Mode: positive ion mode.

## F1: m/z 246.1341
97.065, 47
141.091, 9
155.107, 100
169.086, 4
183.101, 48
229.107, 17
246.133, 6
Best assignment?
Ion C11H20NO5+, likely [M+NH4]+ of C11H16O5; structure open. Estimated probability 0.97. Retention time: 226 s.
Assigned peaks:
  97.065: C6H9O+ (loss of C5H11NO4)
  141.091: C8H13O2+ (loss of C3H7NO3)
  155.107: C9H15O2+ (loss of C2H5NO3)
  169.086: C9H13O3+ (loss of C2H7NO2)
  183.101: C10H15O3+ (loss of CH5NO2)
  229.107: C11H17O5+ (loss of NH3)
  246.133: C11H20NO5+ precursor

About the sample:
Study organism: Cyanobacteria
MS platform: Q Exactive
Study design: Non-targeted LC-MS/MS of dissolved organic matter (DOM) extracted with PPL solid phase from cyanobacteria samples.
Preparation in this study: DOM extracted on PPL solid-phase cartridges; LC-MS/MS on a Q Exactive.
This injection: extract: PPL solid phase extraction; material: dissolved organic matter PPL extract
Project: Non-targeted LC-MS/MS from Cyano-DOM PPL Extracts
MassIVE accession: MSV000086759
